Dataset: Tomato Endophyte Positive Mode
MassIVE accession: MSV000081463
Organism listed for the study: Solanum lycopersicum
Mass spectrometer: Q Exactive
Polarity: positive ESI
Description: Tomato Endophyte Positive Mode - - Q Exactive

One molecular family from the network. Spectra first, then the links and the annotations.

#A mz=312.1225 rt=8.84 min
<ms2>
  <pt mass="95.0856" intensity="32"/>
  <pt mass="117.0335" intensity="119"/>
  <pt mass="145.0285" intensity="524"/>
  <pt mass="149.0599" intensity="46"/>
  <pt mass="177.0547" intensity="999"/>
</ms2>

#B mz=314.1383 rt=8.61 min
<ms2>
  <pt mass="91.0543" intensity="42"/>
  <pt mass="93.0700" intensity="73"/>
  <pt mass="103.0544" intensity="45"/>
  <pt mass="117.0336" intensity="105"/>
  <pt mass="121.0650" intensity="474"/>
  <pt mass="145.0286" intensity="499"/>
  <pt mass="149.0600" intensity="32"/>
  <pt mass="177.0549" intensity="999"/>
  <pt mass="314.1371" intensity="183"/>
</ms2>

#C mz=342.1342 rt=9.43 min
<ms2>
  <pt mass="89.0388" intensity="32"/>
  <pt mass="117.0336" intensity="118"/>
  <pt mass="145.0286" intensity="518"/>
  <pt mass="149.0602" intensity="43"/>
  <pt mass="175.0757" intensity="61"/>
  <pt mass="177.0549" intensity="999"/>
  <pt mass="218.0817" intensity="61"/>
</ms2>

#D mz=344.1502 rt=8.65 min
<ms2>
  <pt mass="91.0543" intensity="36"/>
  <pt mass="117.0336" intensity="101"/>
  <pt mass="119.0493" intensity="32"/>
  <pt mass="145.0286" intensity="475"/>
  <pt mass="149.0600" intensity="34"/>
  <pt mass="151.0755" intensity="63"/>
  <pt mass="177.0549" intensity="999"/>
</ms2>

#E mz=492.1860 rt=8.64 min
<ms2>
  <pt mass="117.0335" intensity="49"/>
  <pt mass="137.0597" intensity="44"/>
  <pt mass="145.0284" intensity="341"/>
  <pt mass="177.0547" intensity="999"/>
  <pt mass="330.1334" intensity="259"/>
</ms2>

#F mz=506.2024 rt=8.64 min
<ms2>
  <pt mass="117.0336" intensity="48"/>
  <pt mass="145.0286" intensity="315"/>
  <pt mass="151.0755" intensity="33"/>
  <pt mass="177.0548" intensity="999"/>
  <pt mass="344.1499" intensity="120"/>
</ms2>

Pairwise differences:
D - C: 2.0160 (+H2)
F - D: 162.0522 (+C6H10O5)
D - B: 30.0118 (+CH2O)
D - A: 32.0276 (+CH4O)
E - D: 148.0358 (+C5H8O5)

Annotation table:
D: [M+H]+ of n-feruloyl-3-methoxytyramine (C19H21NO5); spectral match. COc1cc(C=CC(O)=NCCc2ccc(O)c(OC)c2)ccc1O
C: Peaks explained: 177.0549 C10H9O3+, 145.0286 C9H5O2+, 117.0336 C8H5O+. Composition C19H20NO5+; not identified further.
F: Assigned ions: 344.1499 C19H22NO5+, 177.0548 C10H9O3+, 145.0286 C9H5O2+. Ion C25H32NO10+, likely [M+H]+ of C25H31NO10; structure open. Likely class: Organooxygen compounds.
B: Marker ions: 177.0549 feruloyl acylium. [M+H]+, C18H19NO4, c1(C=CC(=O)NCCc2ccc(O)cc2)ccc(O)c(OC)c1, feruloyltyramine [level 2]
A: Peaks explained: 177.0547 C10H9O3+, 145.0285 C9H5O2+, 117.0335 C8H5O+. Composition C18H18NO4+; not identified further.
E: Composition C24H30NO10+; not identified further.
